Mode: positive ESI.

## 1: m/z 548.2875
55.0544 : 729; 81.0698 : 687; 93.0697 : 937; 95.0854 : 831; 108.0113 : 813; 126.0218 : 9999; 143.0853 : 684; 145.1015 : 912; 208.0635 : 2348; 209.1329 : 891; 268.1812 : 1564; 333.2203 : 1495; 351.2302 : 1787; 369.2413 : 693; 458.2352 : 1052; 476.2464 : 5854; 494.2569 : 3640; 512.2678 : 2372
C26H46NO9S+; most likely C26H45NO9S as [M+H]+. No structure assigned. Class: Steroids and steroid derivatives. Confidence 0.97. Elutes at 4.5 min.
Chance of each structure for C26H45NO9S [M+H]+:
- CC(CCC(=O)NCCS(=O)(=O)O)C1C(O)C(O)C2C3CC(O)C4(O)CC(O)CCC4(C)C3CCC12C (in silico): 0.10
- CC(CCC(=O)NCCS(=O)(=O)O)C1CCC2C3C(O)C(O)C4CC(O)C(O)CC4(C)C3CC(O)C12C (in silico): 0.03
- something else: 0.87
Peak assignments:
- 55.0544 C4H7+
- 81.0698 C6H9+
- 93.0697 C7H9+
- 95.0854 C7H11+
- 108.0113 C2H6NO2S+
- 126.0218 C2H8NO3S+
- 143.0853 C11H11+
- 145.1015 C11H13+
- 208.0635 C7H14NO4S+
- 209.1329 C16H17+
- 268.1812 C19H24O+•
- 333.2203 C24H29O+
- 351.2302 C24H31O2+
- 369.2413 C24H33O3+
- 458.2352 C26H36NO4S+ (loss of H10O5)
- 476.2464 C26H38NO5S+ (loss of H8O4)
- 494.2569 C26H40NO6S+ (loss of 3 H2O)
- 512.2678 C26H42NO7S+ (loss of 2 H2O)

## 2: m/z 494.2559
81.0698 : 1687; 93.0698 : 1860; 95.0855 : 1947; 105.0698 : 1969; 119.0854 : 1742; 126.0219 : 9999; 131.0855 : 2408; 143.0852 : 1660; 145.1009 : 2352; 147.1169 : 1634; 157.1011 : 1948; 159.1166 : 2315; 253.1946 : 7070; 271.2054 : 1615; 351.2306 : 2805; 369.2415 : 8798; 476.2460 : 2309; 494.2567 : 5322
Composition C26H40NO6S+; not identified further. Confidence 0.97. Elutes at 4.7 min.
Peak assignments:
- 81.0698 C6H9+
- 93.0698 C7H9+
- 95.0855 C7H11+
- 105.0698 C8H9+
- 119.0854 C9H11+
- 126.0219 C2H8NO3S+
- 131.0855 C10H11+
- 143.0852 C11H11+
- 145.1009 C11H13+
- 147.1169 C11H15+
- 157.1011 C12H13+
- 159.1166 C12H15+
- 253.1946 C19H25+
- 271.2054 C19H27O+
- 351.2306 C24H31O2+
- 369.2415 C24H33O3+
- 476.2460 C26H38NO5S+ (loss of H2O)
- 494.2567 C26H40NO6S+ precursor

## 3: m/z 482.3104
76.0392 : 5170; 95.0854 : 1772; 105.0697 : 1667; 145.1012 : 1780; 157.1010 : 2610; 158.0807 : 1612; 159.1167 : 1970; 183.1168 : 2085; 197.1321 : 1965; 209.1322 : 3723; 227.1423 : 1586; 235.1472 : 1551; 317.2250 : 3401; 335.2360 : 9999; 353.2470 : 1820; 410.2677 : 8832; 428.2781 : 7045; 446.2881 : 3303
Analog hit: glycocholic acid | CC(CCC(=O)NCC(=O)O)C1CCC2C3C(O)CC4CC(O)CCC4(C)C3CC(O)C12C | [M+H]+ | delta +15.9949 | +O. Formula C26H43NO7, [M+H]+. Reads as an extra oxygen (hydroxylated or oxidized form). Treat the relationship as a lead only. Elutes at 4.7 min.
Peak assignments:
- 76.0392 C2H6NO2+
- 95.0854 C7H11+
- 105.0697 C8H9+
- 145.1012 C11H13+
- 157.1010 C12H13+
- 158.0807 C7H12NO3+
- 159.1167 C12H15+
- 183.1168 C14H15+
- 197.1321 C15H17+
- 209.1322 C16H17+
- 227.1423 C16H19O+
- 335.2360 C24H31O+
- 353.2470 C24H33O2+
- 428.2781 C26H38NO4+ (loss of 3 H2O)
- 446.2881 C26H40NO5+ (loss of 2 H2O)

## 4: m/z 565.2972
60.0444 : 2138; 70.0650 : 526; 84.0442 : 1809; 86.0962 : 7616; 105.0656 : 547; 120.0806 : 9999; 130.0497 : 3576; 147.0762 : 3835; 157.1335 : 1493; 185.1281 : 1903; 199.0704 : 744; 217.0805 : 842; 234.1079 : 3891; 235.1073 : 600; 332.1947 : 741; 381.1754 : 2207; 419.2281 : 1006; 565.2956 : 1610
C26H41N6O8+; most likely C26H40N6O8 as [M+H]+. No structure assigned. Class: Carboxylic acids and derivatives. Confidence 0.99. Elutes at 3.7 min.
Peak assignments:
- 60.0444 C2H6NO+
- 70.0650 C4H8N+
- 84.0442 C4H6NO+
- 86.0962 C5H12N+
- 105.0656 C3H9N2O2+
- 120.0806 C8H10N+
- 130.0497 C5H8NO3+
- 147.0762 C5H11N2O3+
- 157.1335 C8H17N2O+
- 185.1281 C9H17N2O2+
- 199.0704 C8H11N2O4+
- 234.1079 C8H16N3O5+
- 235.1073 C12H15N2O3+
- 381.1754 C17H25N4O6+
- 419.2281 C21H31N4O5+
- 565.2956 C26H41N6O8+ precursor

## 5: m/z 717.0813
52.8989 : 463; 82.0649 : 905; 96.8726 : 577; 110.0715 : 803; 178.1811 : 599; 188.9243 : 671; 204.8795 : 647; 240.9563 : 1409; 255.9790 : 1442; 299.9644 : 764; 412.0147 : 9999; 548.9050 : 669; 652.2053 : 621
Not annotated. Elutes at 3.0 min.

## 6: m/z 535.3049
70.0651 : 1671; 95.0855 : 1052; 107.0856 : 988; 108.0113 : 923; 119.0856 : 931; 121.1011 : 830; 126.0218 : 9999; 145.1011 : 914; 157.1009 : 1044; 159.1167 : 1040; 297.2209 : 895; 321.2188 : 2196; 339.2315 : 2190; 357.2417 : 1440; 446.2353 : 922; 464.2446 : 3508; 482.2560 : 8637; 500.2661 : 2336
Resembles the [M+NH4]+ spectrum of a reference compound (CC(CCC(=O)O)C1CCC2C3C(O)CC4CC(NCCS(=O)(=O)O)CCC4(C)C3CC(O)C12C, m/z 533.3255); the precursor differs by +O -CH2. Formula C25H43NO8S, [M+NH4]+. The scaffold is a hypothesis. Elutes at 4.4 min.
Peak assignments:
- 95.0855 C7H11+
- 107.0856 C8H11+
- 108.0113 C2H6NO2S+
- 119.0856 C9H11+
- 121.1011 C9H13+
- 126.0218 C2H8NO3S+
- 145.1011 C11H13+
- 157.1009 C12H13+
- 159.1167 C12H15+
- 357.2417 C23H33O3+
- 446.2353 C25H36NO4S+ (loss of H11NO4)
- 464.2446 C25H38NO5S+ (loss of H9NO3)
- 482.2560 C25H40NO6S+ (loss of 2 H2O + NH3)
- 500.2661 C25H42NO7S+ (loss of H2O + NH3)

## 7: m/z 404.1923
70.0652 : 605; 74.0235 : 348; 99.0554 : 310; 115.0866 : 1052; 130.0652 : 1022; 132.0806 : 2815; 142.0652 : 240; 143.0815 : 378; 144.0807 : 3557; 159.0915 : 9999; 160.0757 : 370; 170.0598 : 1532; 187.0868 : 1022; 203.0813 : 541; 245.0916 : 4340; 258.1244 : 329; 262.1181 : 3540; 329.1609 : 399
C19H26N5O5+; most likely C19H25N5O5 as [M+H]+. No structure assigned. Class: Polypeptides. Confidence 0.98. Elutes at 3.5 min.
Chance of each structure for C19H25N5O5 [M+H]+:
- CC(N)C(=O)NC(C)C(=O)NC(Cc1c[nH]c2ccccc12)C(=O)NCC(=O)O (in silico): 0.22
- something else: 0.78
Peak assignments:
- 70.0652 C4H8N+
- 115.0866 C5H11N2O+
- 130.0652 C9H8N+
- 132.0806 C9H10N+
- 144.0807 C10H10N+
- 159.0915 C10H11N2+
- 170.0598 C11H8NO+
- 187.0868 C11H11N2O+
- 203.0813 C11H11N2O2+
- 245.0916 C13H13N2O3+
- 262.1181 C13H16N3O3+

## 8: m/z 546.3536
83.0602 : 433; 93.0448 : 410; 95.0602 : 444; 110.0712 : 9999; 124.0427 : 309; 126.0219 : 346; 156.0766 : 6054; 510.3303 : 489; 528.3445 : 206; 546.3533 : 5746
C30H48N3O6+; most likely C30H47N3O6 as [M+H]+. No structure assigned. Class: Steroids and steroid derivatives. Confidence 0.99. Elutes at 4.7 min.
Chance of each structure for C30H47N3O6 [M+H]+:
- His-CA, CC(CCC(=O)NC(Cc1cnc[nH]1)C(=O)O)C1CCC2C3C(O)CC4CC(O)CCC4(C)C3CC(O)C12C: 0.14
- His-bMCA, CC(CCC(=O)NC(Cc1cnc[nH]1)C(=O)O)C1CCC2C3C(O)C(O)C4CC(O)CCC4(C)C3CCC12C (in silico): 0.08
- something else: 0.78
Peak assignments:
- 83.0602 C4H7N2+
- 93.0448 C5H5N2+
- 95.0602 C5H7N2+
- 110.0712 C5H8N3+
- 156.0766 C6H10N3O2+
- 510.3303 C30H44N3O4+ (loss of 2 H2O)
- 546.3533 C30H48N3O6+ precursor

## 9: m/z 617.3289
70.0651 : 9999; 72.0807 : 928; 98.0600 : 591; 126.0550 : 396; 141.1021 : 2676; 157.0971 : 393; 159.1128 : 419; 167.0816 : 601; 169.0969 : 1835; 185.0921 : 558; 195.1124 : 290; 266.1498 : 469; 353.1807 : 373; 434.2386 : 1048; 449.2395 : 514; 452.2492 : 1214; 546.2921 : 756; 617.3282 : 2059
C30H45N6O8+; most likely C30H44N6O8 as [M+H]+. No structure assigned. Class: Polypeptides. Confidence 0.99. Elutes at 4.2 min.
Chance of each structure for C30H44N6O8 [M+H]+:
- CC(N)C(=O)N1CCCC1C(=O)N1CCCC1C(=O)NC(CO)C(=O)NC(C(=O)NC(Cc1ccccc1)C(=O)O)C(C)C (in silico): 0.20
- something else: 0.80
Peak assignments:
- 70.0651 C4H8N+
- 72.0807 C4H10N+
- 98.0600 C5H8NO+
- 141.1021 C7H13N2O+
- 159.1128 C7H15N2O2+
- 167.0816 C8H11N2O2+
- 169.0969 C8H13N2O2+
- 185.0921 C8H13N2O3+
- 266.1498 C13H20N3O3+
- 434.2386 C21H32N5O5+
- 449.2395 C22H33N4O6+
- 452.2492 C21H34N5O6+
- 546.2921 C27H40N5O7+ (loss of C3H5NO)
- 617.3282 C30H45N6O8+ precursor

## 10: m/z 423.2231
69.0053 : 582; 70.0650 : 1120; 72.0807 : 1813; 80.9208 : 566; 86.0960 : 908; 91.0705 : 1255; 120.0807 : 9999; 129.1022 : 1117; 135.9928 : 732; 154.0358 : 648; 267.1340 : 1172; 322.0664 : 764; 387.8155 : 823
C20H31N4O6+; most likely C20H30N4O6 as [M+H]+. No structure assigned. Class: Polypeptides. Confidence 0.95. Elutes at 3.8 min.
Chance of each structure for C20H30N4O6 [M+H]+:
- CC(C)C(NC(=O)CN)C(=O)NC(Cc1ccccc1)C(=O)NC(C(=O)O)C(C)O (in silico): 0.17
- something else: 0.83
Peak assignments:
- 70.0650 C4H8N+
- 72.0807 C4H10N+
- 86.0960 C5H12N+
- 120.0807 C8H10N+
- 129.1022 C6H13N2O+
- 267.1340 C13H19N2O4+

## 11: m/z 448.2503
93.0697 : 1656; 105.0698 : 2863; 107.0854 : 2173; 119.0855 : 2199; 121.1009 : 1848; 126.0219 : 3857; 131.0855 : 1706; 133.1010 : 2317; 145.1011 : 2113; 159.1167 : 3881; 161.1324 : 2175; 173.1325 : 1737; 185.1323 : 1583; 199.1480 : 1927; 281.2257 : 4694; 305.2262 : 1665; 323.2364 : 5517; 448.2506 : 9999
Composition C25H38NO4S+; not identified further. Class: Steroids and steroid derivatives. Confidence 0.99. Elutes at 4.7 min.
Peak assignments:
- 93.0697 C7H9+
- 105.0698 C8H9+
- 107.0854 C8H11+
- 119.0855 C9H11+
- 121.1009 C9H13+
- 126.0219 C2H8NO3S+
- 131.0855 C10H11+
- 145.1011 C11H13+
- 159.1167 C12H15+
- 161.1324 C12H17+
- 173.1325 C13H17+
- 185.1323 C14H17+
- 199.1480 C15H19+
- 281.2257 C21H29+
- 305.2262 C23H29+
- 323.2364 C23H31O+
- 448.2506 C25H38NO4S+ precursor

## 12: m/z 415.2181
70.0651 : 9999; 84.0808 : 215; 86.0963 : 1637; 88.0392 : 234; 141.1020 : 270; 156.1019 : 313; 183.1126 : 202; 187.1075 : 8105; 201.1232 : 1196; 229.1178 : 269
C18H31N4O7+; most likely C18H30N4O7 as [M+H]+. No structure assigned. Class: Polypeptides. Confidence 0.97. Elutes at 3.5 min.
Peak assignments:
- 70.0651 C4H8N+
- 86.0963 C5H12N+
- 187.1075 C8H15N2O3+
- 201.1232 C9H17N2O3+

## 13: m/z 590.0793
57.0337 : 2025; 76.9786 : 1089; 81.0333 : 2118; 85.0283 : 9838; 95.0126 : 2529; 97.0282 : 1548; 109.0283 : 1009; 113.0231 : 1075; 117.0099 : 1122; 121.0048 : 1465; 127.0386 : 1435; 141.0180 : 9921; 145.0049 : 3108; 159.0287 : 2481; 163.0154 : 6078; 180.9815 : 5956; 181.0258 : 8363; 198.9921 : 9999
C18H31Cl3NO14+; most likely C18H27Cl3O14 as [M+NH4]+. No structure assigned. Class: Organooxygen compounds. Confidence 0.95. Elutes at 3.9 min.
Chance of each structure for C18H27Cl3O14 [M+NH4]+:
- O=C(O)C1OC(OCC2OC(OC3(CCl)OC(CCl)C(O)C3O)C(O)C(O)C2Cl)C(O)C(O)C1O: 0.24
- O=C(O)C1OC(OC2C(OC3(CCl)OC(CCl)C(O)C3O)OC(CO)C(Cl)C2O)C(O)C(O)C1O (in silico): 0.03
- something else: 0.73
Peak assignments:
- 57.0337 C3H5O+
- 76.9786 C2H2ClO+
- 81.0333 C5H5O+
- 85.0283 C4H5O2+
- 95.0126 C5H3O2+
- 97.0282 C5H5O2+
- 109.0283 C6H5O2+
- 113.0231 C5H5O3+
- 117.0099 C5H6ClO+
- 121.0048 C4H6ClO2+
- 127.0386 C6H7O3+
- 141.0180 C6H5O4+
- 145.0049 C6H6ClO2+
- 159.0287 C6H7O5+
- 163.0154 C6H8ClO3+
- 180.9815 C6H7Cl2O2+
- 181.0258 C6H10ClO4+
- 198.9921 C6H9Cl2O3+

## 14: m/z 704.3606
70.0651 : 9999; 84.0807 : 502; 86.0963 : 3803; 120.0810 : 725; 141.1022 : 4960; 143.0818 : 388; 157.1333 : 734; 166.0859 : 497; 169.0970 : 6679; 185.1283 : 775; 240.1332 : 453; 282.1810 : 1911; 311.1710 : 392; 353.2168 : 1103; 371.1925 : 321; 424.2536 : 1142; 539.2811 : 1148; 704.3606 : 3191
C33H50N7O10+; most likely C33H49N7O10 as [M+H]+. No structure assigned. Class: Polypeptides. Confidence 1.00. Elutes at 4.3 min.
Chance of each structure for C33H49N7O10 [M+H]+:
- CCC(C)C(NC(=O)C(C)NC(=O)C1CCCN1)C(=O)NC(C)C(=O)NC(C)C(=O)NC(CC(=O)O)C(=O)NC(Cc1ccccc1)C(=O)O (in silico): 0.08
- CC(C)CC(NC(=O)C(C)NC(=O)C1CCCN1)C(=O)NC(C)C(=O)NC(C)C(=O)NC(CC(=O)O)C(=O)NC(Cc1ccccc1)C(=O)O (in silico): 0.05
- something else: 0.87
Peak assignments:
- 70.0651 C4H8N+
- 84.0807 C5H10N+
- 86.0963 C5H12N+
- 120.0810 C8H10N+
- 141.1022 C7H13N2O+
- 157.1333 C8H17N2O+
- 166.0859 C9H12NO2+
- 169.0970 C8H13N2O2+
- 185.1283 C9H17N2O2+
- 240.1332 C11H18N3O3+
- 282.1810 C14H24N3O3+
- 539.2811 C24H39N6O8+
- 704.3606 C33H50N7O10+ precursor

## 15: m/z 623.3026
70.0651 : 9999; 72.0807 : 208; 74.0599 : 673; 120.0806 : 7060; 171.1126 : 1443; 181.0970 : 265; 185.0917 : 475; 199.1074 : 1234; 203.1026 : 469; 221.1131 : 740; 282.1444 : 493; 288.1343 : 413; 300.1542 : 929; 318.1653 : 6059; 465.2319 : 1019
C28H43N6O10+; most likely C28H42N6O10 as [M+H]+. No structure assigned. Confidence 0.98. Elutes at 3.7 min.
Peak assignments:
- 70.0651 C4H8N+
- 74.0599 C3H8NO+
- 120.0806 C8H10N+
- 171.1126 C8H15N2O2+
- 185.0917 C8H13N2O3+
- 199.1074 C9H15N2O3+
- 203.1026 C8H15N2O4+
- 221.1131 C8H17N2O5+
- 282.1444 C13H20N3O4+
- 288.1343 C15H18N3O3+
- 300.1542 C13H22N3O5+
- 318.1653 C13H24N3O6+

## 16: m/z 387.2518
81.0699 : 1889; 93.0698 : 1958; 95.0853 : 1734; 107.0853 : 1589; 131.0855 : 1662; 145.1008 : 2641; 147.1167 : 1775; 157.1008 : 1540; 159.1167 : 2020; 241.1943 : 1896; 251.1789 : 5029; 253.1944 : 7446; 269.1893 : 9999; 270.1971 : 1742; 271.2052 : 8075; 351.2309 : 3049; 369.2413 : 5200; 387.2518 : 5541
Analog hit: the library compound | CC1(C(=O)O)CCCC2(C)C1CCC13CC(CCC21)C1(CO)OC31 | [M+H-H2O]+ | delta +70.0419 | +C4H6O. That gives C24H35O4+. The scaffold is a hypothesis. Elutes at 4.8 min.
Peak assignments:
- 81.0699 C6H9+
- 93.0698 C7H9+
- 95.0853 C7H11+
- 107.0853 C8H11+
- 131.0855 C10H11+
- 145.1008 C11H13+
- 147.1167 C11H15+
- 157.1008 C12H13+
- 159.1167 C12H15+
- 241.1943 C18H25+
- 253.1944 C19H25+
- 269.1893 C19H25O+
- 271.2052 C19H27O+
- 351.2309 C24H31O2+ (loss of 2 H2O)
- 369.2413 C24H33O3+ (loss of H2O)
- 387.2518 C24H35O4+ precursor

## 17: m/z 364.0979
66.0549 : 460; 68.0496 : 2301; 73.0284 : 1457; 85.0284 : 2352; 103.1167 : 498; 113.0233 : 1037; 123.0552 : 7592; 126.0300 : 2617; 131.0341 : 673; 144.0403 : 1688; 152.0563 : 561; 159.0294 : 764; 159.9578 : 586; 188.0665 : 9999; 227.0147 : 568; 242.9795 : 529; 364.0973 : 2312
C12H18N3O10+; most likely C12H17N3O10 as [M+H]+. No structure assigned. Class: Organooxygen compounds. Confidence 0.98. Elutes at 1.2 min.
Chance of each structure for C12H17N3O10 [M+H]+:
- O=C(O)C1OC(OCCn2c([N+](=O)[O-])cnc2CO)C(O)C(O)C1O: 0.47
- O=C(O)C1OC(OCc2ncc([N+](=O)[O-])n2CCO)C(O)C(O)C1O (in silico): 0.07
- something else: 0.46
Peak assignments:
- 68.0496 C4H6N+
- 73.0284 C3H5O2+
- 85.0284 C4H5O2+
- 113.0233 C5H5O3+
- 123.0552 C6H7N2O+
- 126.0300 C4H4N3O2+
- 131.0341 C5H7O4+
- 144.0403 C4H6N3O3+
- 159.0294 C6H7O5+
- 188.0665 C6H10N3O4+
- 227.0147 C4H7N2O9+
- 364.0973 C12H18N3O10+ precursor

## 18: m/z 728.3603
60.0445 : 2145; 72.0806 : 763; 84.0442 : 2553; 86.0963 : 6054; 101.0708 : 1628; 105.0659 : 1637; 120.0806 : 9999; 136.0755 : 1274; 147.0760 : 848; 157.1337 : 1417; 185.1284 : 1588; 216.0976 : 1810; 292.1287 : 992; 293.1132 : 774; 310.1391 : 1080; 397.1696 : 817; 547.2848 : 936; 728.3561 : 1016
C35H50N7O10+; most likely C35H49N7O10 as [M+H]+. No structure assigned. Class: Carboxylic acids and derivatives. Confidence 0.98. Elutes at 4.1 min.
Chance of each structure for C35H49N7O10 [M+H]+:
- CCC(C)C(N)C(=O)NC(C)C(=O)NC(Cc1ccccc1)C(=O)NC(CO)C(=O)NC(CCC(N)=O)C(=O)NC(Cc1ccc(O)cc1)C(=O)O (in silico): 0.19
- something else: 0.81
Peak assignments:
- 60.0445 C2H6NO+
- 72.0806 C4H10N+
- 84.0442 C4H6NO+
- 86.0963 C5H12N+
- 101.0708 C4H9N2O+
- 105.0659 C3H9N2O2+
- 120.0806 C8H10N+
- 136.0755 C8H10NO+
- 147.0760 C5H11N2O3+
- 157.1337 C8H17N2O+
- 185.1284 C9H17N2O2+
- 216.0976 C8H14N3O4+
- 292.1287 C14H18N3O4+
- 310.1391 C14H20N3O5+
- 728.3561 C35H50N7O10+ precursor

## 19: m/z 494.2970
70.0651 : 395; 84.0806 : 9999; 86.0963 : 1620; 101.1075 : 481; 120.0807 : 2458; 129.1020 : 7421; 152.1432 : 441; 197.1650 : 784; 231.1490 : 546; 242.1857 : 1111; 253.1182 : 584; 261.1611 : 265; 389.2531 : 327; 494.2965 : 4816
C24H40N5O6+; most likely C24H39N5O6 as [M+H]+. No structure assigned. Class: Polypeptides. Confidence 0.98. Elutes at 3.4 min.
Peak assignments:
- 84.0806 C5H10N+
- 86.0963 C5H12N+
- 101.1075 C5H13N2+
- 120.0807 C8H10N+
- 129.1020 C6H13N2O+
- 152.1432 C10H18N+
- 197.1650 C11H21N2O+
- 231.1490 C14H19N2O+
- 242.1857 C12H24N3O2+
- 253.1182 C12H17N2O4+
- 494.2965 C24H40N5O6+ precursor

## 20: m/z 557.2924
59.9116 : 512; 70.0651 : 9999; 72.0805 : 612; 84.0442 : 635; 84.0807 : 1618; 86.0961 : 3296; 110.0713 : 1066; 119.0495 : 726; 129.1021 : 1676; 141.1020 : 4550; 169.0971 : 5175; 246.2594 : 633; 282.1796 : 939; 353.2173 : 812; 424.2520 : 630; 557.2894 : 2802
C24H41N6O9+; most likely C24H40N6O9 as [M+H]+. No structure assigned. Class: Polypeptides. Confidence 0.96. Elutes at 3.4 min.
Peak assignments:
- 70.0651 C4H8N+
- 72.0805 C4H10N+
- 84.0442 C4H6NO+
- 84.0807 C5H10N+
- 86.0961 C5H12N+
- 110.0713 C5H8N3+
- 119.0495 C8H7O+
- 129.1021 C6H13N2O+
- 141.1020 C7H13N2O+
- 169.0971 C8H13N2O2+
- 557.2894 C24H41N6O9+ precursor

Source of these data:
Source: Mus musculus
Instrument: Q Exactive
Study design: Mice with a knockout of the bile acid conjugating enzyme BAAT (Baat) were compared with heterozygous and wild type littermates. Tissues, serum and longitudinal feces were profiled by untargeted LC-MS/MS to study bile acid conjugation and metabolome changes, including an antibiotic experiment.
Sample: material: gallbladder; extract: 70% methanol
Study: BAAT knockout mouse metabolome
